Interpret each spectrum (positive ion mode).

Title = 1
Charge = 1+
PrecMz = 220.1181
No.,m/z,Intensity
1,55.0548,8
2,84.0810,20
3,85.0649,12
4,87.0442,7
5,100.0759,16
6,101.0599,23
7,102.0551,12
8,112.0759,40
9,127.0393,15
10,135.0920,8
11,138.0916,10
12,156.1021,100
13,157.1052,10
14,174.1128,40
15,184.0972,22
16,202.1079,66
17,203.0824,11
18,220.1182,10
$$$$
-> Likely formula C9H17NO5 ([M+H]+, ion C9H18NO5+). Retention time: 0.5 min.
Peak assignments: m/z 55.0548 C4H7+; m/z 84.0810 C5H10N+; m/z 85.0649 C5H9O+; m/z 87.0442 C4H7O2+; m/z 100.0759 C5H10NO+; m/z 101.0599 C5H9O2+; m/z 102.0551 C4H8NO2+; m/z 112.0759 C6H10NO+; m/z 127.0393 C6H7O3+; m/z 138.0916 C8H12NO+; m/z 156.1021 C8H14NO2+; m/z 174.1128 C8H16NO3+; m/z 184.0972 C9H14NO3+; m/z 202.1079 C9H16NO4+; m/z 220.1182 C9H18NO5+ (precursor)

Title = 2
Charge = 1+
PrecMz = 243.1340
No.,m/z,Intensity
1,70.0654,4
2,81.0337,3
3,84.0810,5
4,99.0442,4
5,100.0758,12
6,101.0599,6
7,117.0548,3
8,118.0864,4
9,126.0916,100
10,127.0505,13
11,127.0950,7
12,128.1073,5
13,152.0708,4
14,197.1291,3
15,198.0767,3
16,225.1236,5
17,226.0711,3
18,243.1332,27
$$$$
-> Composition C11H19N2O4+; not identified further. Retention time: 0.5 min.
Peak assignments: m/z 70.0654 C4H8N+; m/z 84.0810 C5H10N+; m/z 99.0442 C5H7O2+; m/z 100.0758 C5H10NO+; m/z 101.0599 C5H9O2+; m/z 126.0916 C7H12NO+; m/z 127.0505 C5H7N2O2+; m/z 128.1073 C7H14NO+; m/z 152.0708 C8H10NO2+; m/z 225.1236 C11H17N2O3+; m/z 243.1332 C11H19N2O4+ (precursor)

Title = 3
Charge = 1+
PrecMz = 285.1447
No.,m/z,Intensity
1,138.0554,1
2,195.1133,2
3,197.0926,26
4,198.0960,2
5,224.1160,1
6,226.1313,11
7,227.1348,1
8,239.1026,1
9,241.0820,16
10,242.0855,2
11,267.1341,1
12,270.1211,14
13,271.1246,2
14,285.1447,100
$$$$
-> C13H20N2O5, seen as [M+H]+. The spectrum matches Palythene, CC=CNC1=C(OC)C(=NCC(=O)O)CC(O)(CO)C1 (MSI level 2). The isomer CCC=NC1=C(OC)C(=NCC(=O)O)CC(O)(CO)C1 fits about as well. Compound class: Carboxylic acids and derivatives. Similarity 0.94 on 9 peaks. Retention time: 0.5 min.
Peak assignments: m/z 138.0554 C7H8NO2+; m/z 195.1133 C10H15N2O2+; m/z 197.0926 C9H13N2O3+; m/z 226.1313 C11H18N2O3+•; m/z 239.1026 C11H15N2O4+; m/z 241.0820 C10H13N2O5+; m/z 267.1341 C13H19N2O4+; m/z 270.1211 C12H18N2O5+•; m/z 285.1447 C13H21N2O5+ (precursor)

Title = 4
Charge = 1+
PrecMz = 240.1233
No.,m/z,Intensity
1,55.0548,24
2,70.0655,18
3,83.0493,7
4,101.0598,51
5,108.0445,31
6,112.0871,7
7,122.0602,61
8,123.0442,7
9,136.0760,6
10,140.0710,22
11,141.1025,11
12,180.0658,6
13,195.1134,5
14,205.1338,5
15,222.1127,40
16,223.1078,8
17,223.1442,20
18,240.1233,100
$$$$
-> Composition C12H18NO4+; not identified further. Retention time: 0.5 min.
Peak assignments: m/z 55.0548 C4H7+; m/z 70.0655 C4H8N+; m/z 83.0493 C5H7O+; m/z 101.0598 C5H9O2+; m/z 108.0445 C6H6NO+; m/z 122.0602 C7H8NO+; m/z 123.0442 C7H7O2+; m/z 136.0760 C8H10NO+; m/z 140.0710 C7H10NO2+; m/z 180.0658 C9H10NO3+; m/z 222.1127 C12H16NO3+; m/z 240.1233 C12H18NO4+ (precursor)

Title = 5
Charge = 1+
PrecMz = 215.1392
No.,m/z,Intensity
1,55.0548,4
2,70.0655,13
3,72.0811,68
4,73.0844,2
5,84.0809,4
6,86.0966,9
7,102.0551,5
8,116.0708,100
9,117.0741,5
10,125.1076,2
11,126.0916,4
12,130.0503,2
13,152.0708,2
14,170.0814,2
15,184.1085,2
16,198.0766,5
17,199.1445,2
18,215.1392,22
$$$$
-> Valylproline, C10H18N2O3, [M+H]+, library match (level 2). SMILES CC(C)C(N)C(=O)N1CCCC1C(=O)O. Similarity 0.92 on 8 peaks. Retention time: 0.5 min.
Peak assignments: m/z 55.0548 C4H7+; m/z 70.0655 C4H8N+ pyrrolinium (proline/pyrrolidine immonium); m/z 72.0811 C4H10N+ valine immonium; m/z 84.0809 C5H10N+; m/z 86.0966 C5H12N+; m/z 116.0708 C5H10NO2+ from *N1CCCC1C(=O)O; m/z 170.0814 C8H12NO3+; m/z 215.1392 C10H19N2O3+ (precursor)

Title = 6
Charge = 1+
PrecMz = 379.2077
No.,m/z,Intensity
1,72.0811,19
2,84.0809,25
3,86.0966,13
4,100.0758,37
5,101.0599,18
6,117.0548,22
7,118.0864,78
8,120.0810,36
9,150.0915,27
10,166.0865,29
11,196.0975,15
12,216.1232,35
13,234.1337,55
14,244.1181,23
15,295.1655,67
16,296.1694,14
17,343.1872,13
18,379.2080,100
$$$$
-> Likely formula C16H30N2O8 ([M+H]+, ion C16H31N2O8+). Retention time: 0.5 min.
Peak assignments: m/z 72.0811 C4H10N+; m/z 84.0809 C5H10N+; m/z 86.0966 C5H12N+; m/z 100.0758 C5H10NO+; m/z 101.0599 C5H9O2+; m/z 117.0548 C5H9O3+; m/z 118.0864 C5H12NO2+; m/z 120.0810 C8H10N+; m/z 150.0915 C9H12NO+; m/z 166.0865 C9H12NO2+; m/z 196.0975 C10H14NO3+; m/z 216.1232 C10H18NO4+; m/z 234.1337 C10H20NO5+; m/z 244.1181 C11H18NO5+; m/z 295.1655 C15H23N2O4+; m/z 343.1872 C16H27N2O6+; m/z 379.2080 C16H31N2O8+ (precursor)
Chance of each structure for C16H30N2O8 [M+H]+: CC(C)C(NC(=O)C(NCC(=O)C(O)C(O)C(O)CO)C(C)C)C(=O)O (in silico) 0.14; not listed 0.86

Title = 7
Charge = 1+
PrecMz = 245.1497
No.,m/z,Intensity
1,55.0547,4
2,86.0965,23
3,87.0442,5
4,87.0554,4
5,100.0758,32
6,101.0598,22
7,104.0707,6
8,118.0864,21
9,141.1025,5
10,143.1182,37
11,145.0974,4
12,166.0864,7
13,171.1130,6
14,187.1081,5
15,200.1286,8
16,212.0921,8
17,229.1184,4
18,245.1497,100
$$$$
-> Composition C11H21N2O4+; not identified further. Class: Carboxylic acids and derivatives. Retention time: 0.5 min.
Peak assignments: m/z 55.0547 C4H7+; m/z 86.0965 C5H12N+; m/z 87.0442 C4H7O2+; m/z 87.0554 C3H7N2O+; m/z 100.0758 C5H10NO+; m/z 101.0598 C5H9O2+; m/z 104.0707 C4H10NO2+; m/z 118.0864 C5H12NO2+; m/z 141.1025 C7H13N2O+; m/z 143.1182 C7H15N2O+; m/z 145.0974 C6H13N2O2+; m/z 166.0864 C9H12NO2+; m/z 171.1130 C8H15N2O2+; m/z 187.1081 C8H15N2O3+; m/z 200.1286 C10H18NO3+; m/z 229.1184 C10H17N2O4+; m/z 245.1497 C11H21N2O4+ (precursor)

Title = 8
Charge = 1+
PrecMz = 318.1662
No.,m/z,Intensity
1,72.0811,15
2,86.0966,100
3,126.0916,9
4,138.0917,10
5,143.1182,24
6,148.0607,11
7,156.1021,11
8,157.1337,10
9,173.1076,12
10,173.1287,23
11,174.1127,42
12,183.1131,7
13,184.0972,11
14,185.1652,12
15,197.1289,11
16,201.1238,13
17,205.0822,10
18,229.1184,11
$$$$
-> Likely formula C13H23N3O6 ([M+H]+, ion C13H24N3O6+). Retention time: 0.5 min.
Peak assignments: m/z 72.0811 C4H10N+; m/z 86.0966 C5H12N+; m/z 126.0916 C7H12NO+; m/z 138.0917 C8H12NO+; m/z 143.1182 C7H15N2O+; m/z 148.0607 C5H10NO4+; m/z 156.1021 C8H14NO2+; m/z 157.1337 C8H17N2O+; m/z 173.1076 C11H13N2+; m/z 173.1287 C8H17N2O2+; m/z 174.1127 C8H16NO3+; m/z 183.1131 C9H15N2O2+; m/z 184.0972 C9H14NO3+; m/z 185.1652 C10H21N2O+; m/z 197.1289 C10H17N2O2+; m/z 201.1238 C9H17N2O3+; m/z 205.0822 C7H13N2O5+; m/z 229.1184 C10H17N2O4+

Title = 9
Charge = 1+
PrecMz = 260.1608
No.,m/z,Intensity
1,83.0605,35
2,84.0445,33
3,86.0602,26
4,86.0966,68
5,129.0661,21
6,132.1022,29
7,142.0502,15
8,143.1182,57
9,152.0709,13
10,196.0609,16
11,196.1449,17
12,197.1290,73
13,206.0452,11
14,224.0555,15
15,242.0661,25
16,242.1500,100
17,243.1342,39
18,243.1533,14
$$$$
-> Likely formula C11H21N3O4 ([M+H]+, ion C11H22N3O4+). Class: Carboxylic acids and derivatives. Retention time: 0.6 min.
Peak assignments: m/z 83.0605 C4H7N2+; m/z 84.0445 C4H6NO+; m/z 86.0602 C4H8NO+; m/z 86.0966 C5H12N+; m/z 129.0661 C5H9N2O2+; m/z 132.1022 C6H14NO2+; m/z 142.0502 C6H8NO3+; m/z 143.1182 C7H15N2O+; m/z 152.0709 C8H10NO2+; m/z 196.1449 C10H18N3O+; m/z 197.1290 C10H17N2O2+; m/z 242.1500 C11H20N3O3+; m/z 243.1342 C11H19N2O4+
Chance of each structure for C11H21N3O4 [M+H]+: Gln-Ile, CCC(C)C(NC(=O)C(N)CCC(N)=O)C(=O)O 0.10; Gln-Leu, CC(C)CC(NC(=O)C(N)CCC(N)=O)C(=O)O 0.06; not listed 0.84

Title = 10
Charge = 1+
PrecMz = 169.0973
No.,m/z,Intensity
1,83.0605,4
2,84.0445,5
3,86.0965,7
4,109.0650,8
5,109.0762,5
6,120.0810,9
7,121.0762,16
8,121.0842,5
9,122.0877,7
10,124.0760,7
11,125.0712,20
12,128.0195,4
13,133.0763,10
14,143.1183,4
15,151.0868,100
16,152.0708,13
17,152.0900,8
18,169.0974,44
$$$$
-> Likely formula C8H12N2O2 ([M+H]+, ion C8H13N2O2+). Class: Diazines. Retention time: 0.6 min.
Peak assignments: m/z 83.0605 C4H7N2+; m/z 84.0445 C4H6NO+; m/z 86.0965 C5H12N+; m/z 109.0650 C7H9O+; m/z 109.0762 C6H9N2+; m/z 121.0762 C7H9N2+; m/z 124.0760 C7H10NO+; m/z 125.0712 C6H9N2O+; m/z 133.0763 C8H9N2+; m/z 151.0868 C8H11N2O+; m/z 152.0708 C8H10NO2+; m/z 169.0974 C8H13N2O2+ (precursor)
Chance of each structure for C8H12N2O2 [M+H]+: 2-[5-(2-hydroxyethyl)pyrazin-2-yl]ethanol, OCCc1cnc(CCO)cn1 0.11; not listed 0.89

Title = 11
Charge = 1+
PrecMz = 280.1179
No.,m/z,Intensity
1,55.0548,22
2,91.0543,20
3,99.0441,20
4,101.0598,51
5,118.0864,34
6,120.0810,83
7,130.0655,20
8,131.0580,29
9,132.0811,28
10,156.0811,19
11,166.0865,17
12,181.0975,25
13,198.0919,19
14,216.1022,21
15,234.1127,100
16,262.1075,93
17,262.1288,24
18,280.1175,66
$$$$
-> Composition C14H18NO5+; not identified further. Class: Carboxylic acids and derivatives. Retention time: 0.6 min.
Peak assignments: m/z 55.0548 C4H7+; m/z 91.0543 C7H7+; m/z 99.0441 C5H7O2+; m/z 101.0598 C5H9O2+; m/z 118.0864 C5H12NO2+; m/z 120.0810 C8H10N+; m/z 130.0655 C9H8N+; m/z 132.0811 C9H10N+; m/z 156.0811 C11H10N+; m/z 166.0865 C9H12NO2+; m/z 198.0919 C13H12NO+; m/z 216.1022 C13H14NO2+; m/z 234.1127 C13H16NO3+; m/z 262.1075 C14H16NO4+; m/z 280.1175 C14H18NO5+ (precursor)

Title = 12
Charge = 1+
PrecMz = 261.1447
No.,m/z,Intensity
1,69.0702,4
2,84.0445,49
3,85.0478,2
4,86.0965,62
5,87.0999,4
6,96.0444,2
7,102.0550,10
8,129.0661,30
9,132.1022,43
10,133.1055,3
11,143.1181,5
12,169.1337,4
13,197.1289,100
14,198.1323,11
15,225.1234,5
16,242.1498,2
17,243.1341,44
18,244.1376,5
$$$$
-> Likely formula C11H20N2O5 ([M+H]+, ion C11H21N2O5+). Class: Carboxylic acids and derivatives. Retention time: 0.6 min.
Peak assignments: m/z 84.0445 C4H6NO+; m/z 86.0965 C5H12N+; m/z 102.0550 C4H8NO2+; m/z 129.0661 C5H9N2O2+; m/z 132.1022 C6H14NO2+; m/z 143.1181 C7H15N2O+; m/z 197.1289 C10H17N2O2+; m/z 225.1234 C11H17N2O3+; m/z 243.1341 C11H19N2O4+
Chance of each structure for C11H20N2O5 [M+H]+: glutamylisoleucine, CCC(C)C(NC(=O)C(N)CCC(=O)O)C(=O)O 0.43; Glu-Leu, CC(C)CC(NC(=O)C(N)CCC(=O)O)C(=O)O 0.03; gamma-Glu-Ile, CCC(C)C(NC(=O)CCC(N)C(=O)O)C(=O)O 0.03; not listed 0.51

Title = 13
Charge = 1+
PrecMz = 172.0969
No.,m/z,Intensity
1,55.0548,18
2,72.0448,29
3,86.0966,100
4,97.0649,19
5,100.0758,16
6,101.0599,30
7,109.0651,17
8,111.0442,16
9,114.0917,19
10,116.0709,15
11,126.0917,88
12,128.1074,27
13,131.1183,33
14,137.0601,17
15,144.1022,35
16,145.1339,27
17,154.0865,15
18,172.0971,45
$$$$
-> Likely formula C8H13NO3 ([M+H]+, ion C8H14NO3+). Retention time: 0.6 min.
Peak assignments: m/z 55.0548 C4H7+; m/z 72.0448 C3H6NO+; m/z 86.0966 C5H12N+; m/z 97.0649 C6H9O+; m/z 100.0758 C5H10NO+; m/z 101.0599 C5H9O2+; m/z 109.0651 C7H9O+; m/z 111.0442 C6H7O2+; m/z 114.0917 C6H12NO+; m/z 116.0709 C5H10NO2+; m/z 126.0917 C7H12NO+; m/z 128.1074 C7H14NO+; m/z 137.0601 C8H9O2+; m/z 144.1022 C7H14NO2+; m/z 154.0865 C8H12NO2+; m/z 172.0971 C8H14NO3+ (precursor)

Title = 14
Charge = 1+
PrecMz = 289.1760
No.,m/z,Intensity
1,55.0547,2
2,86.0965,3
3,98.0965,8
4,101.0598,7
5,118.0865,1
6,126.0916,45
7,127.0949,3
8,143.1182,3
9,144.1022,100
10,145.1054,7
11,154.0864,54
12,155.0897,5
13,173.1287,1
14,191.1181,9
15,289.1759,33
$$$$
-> Likely formula C13H24N2O5 ([M+H]+, ion C13H25N2O5+). Class: Carboxylic acids and derivatives. Retention time: 0.6 min.
Peak assignments: m/z 98.0965 C6H12N+; m/z 101.0598 C5H9O2+; m/z 126.0916 C7H12NO+; m/z 144.1022 C7H14NO2+; m/z 154.0864 C8H12NO2+; m/z 191.1181 C11H15N2O+; m/z 289.1759 C13H25N2O5+ (precursor)

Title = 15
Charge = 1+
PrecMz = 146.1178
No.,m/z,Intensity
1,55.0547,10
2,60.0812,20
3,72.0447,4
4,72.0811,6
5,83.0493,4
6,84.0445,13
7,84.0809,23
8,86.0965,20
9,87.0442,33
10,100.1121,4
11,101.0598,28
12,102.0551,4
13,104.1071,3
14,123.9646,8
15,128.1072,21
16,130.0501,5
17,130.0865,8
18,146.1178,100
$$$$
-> Composition C7H16NO2+; not identified further. Retention time: 0.6 min.
Peak assignments: m/z 55.0547 C4H7+; m/z 60.0812 C3H10N+; m/z 72.0447 C3H6NO+; m/z 72.0811 C4H10N+; m/z 83.0493 C5H7O+; m/z 84.0445 C4H6NO+; m/z 84.0809 C5H10N+; m/z 86.0965 C5H12N+; m/z 87.0442 C4H7O2+; m/z 100.1121 C6H14N+; m/z 101.0598 C5H9O2+; m/z 102.0551 C4H8NO2+; m/z 104.1071 C5H14NO+; m/z 128.1072 C7H14NO+; m/z 130.0865 C6H12NO2+; m/z 146.1178 C7H16NO2+ (precursor)

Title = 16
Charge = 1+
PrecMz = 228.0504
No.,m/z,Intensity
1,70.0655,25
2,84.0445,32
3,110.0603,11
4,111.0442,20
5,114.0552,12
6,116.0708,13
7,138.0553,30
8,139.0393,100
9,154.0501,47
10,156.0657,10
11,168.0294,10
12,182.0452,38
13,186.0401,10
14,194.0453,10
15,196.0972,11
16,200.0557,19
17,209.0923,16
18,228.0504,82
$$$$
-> Likely formula C9H9NO6 ([M+H]+, ion C9H10NO6+). Retention time: 0.6 min.
Peak assignments: m/z 84.0445 C4H6NO+; m/z 110.0603 C6H8NO+; m/z 111.0442 C6H7O2+; m/z 114.0552 C5H8NO2+; m/z 138.0553 C7H8NO2+; m/z 139.0393 C7H7O3+; m/z 154.0501 C7H8NO3+; m/z 156.0657 C7H10NO3+; m/z 168.0294 C7H6NO4+; m/z 182.0452 C8H8NO4+; m/z 186.0401 C7H8NO5+; m/z 200.0557 C8H10NO5+; m/z 228.0504 C9H10NO6+ (precursor)

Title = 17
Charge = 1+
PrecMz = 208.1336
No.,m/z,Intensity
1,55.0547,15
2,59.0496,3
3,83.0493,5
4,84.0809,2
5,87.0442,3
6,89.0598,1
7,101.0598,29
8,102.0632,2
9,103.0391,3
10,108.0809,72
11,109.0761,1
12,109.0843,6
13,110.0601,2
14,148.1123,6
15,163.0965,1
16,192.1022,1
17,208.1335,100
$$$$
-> Composition C12H18NO2+; not identified further. Retention time: 0.6 min.
Peak assignments: m/z 55.0547 C4H7+; m/z 59.0496 C3H7O+; m/z 83.0493 C5H7O+; m/z 87.0442 C4H7O2+; m/z 101.0598 C5H9O2+; m/z 108.0809 C7H10N+; m/z 148.1123 C10H14N+; m/z 208.1335 C12H18NO2+ (precursor)

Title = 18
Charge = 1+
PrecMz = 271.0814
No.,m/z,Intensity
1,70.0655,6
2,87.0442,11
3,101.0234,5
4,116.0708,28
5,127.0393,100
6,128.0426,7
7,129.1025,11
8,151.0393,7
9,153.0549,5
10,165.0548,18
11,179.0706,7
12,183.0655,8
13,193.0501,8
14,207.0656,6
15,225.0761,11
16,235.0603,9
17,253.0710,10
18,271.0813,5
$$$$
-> Best formula C12H14O7 as [M+H]+; not identified further. Retention time: 0.6 min.
Peak assignments: m/z 87.0442 C4H7O2+; m/z 101.0234 C4H5O3+; m/z 127.0393 C6H7O3+; m/z 151.0393 C8H7O3+; m/z 153.0549 C8H9O3+; m/z 165.0548 C9H9O3+; m/z 179.0706 C10H11O3+; m/z 183.0655 C9H11O4+; m/z 193.0501 C10H9O4+; m/z 207.0656 C11H11O4+; m/z 225.0761 C11H13O5+; m/z 235.0603 C12H11O5+; m/z 253.0710 C12H13O6+; m/z 271.0813 C12H15O7+ (precursor)

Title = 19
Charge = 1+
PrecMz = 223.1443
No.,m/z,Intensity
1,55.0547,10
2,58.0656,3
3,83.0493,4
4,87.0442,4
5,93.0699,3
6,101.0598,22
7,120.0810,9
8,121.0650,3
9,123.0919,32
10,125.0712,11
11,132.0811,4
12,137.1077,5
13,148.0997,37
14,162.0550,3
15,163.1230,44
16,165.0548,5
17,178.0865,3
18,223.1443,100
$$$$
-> Composition C12H19N2O2+; not identified further. Retention time: 0.7 min.
Peak assignments: m/z 55.0547 C4H7+; m/z 58.0656 C3H8N+; m/z 83.0493 C5H7O+; m/z 87.0442 C4H7O2+; m/z 93.0699 C7H9+; m/z 101.0598 C5H9O2+; m/z 120.0810 C8H10N+; m/z 121.0650 C8H9O+; m/z 123.0919 C7H11N2+; m/z 125.0712 C6H9N2O+; m/z 132.0811 C9H10N+; m/z 137.1077 C8H13N2+; m/z 148.0997 C9H12N2+•; m/z 163.1230 C10H15N2+; m/z 178.0865 C10H12NO2+; m/z 223.1443 C12H19N2O2+ (precursor)

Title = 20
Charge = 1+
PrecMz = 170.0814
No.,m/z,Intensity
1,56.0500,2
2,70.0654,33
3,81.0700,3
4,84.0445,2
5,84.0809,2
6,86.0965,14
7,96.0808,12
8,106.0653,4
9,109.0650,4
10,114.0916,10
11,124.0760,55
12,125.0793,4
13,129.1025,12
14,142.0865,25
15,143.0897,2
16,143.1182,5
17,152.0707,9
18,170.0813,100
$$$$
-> Composition C8H12NO3+; not identified further. Retention time: 0.7 min.
Peak assignments: m/z 56.0500 C3H6N+; m/z 70.0654 C4H8N+; m/z 81.0700 C6H9+; m/z 84.0445 C4H6NO+; m/z 84.0809 C5H10N+; m/z 86.0965 C5H12N+; m/z 96.0808 C6H10N+; m/z 106.0653 C7H8N+; m/z 109.0650 C7H9O+; m/z 114.0916 C6H12NO+; m/z 124.0760 C7H10NO+; m/z 142.0865 C7H12NO2+; m/z 152.0707 C8H10NO2+; m/z 170.0813 C8H12NO3+ (precursor)

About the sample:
Organism: Homo sapiens
MS platform: Q Exactive
Study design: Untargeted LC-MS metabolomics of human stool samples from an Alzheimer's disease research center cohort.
Run details: material: stool
Study: U19 Stanford ADRC Samples
Keywords: metabolomics, stool samples
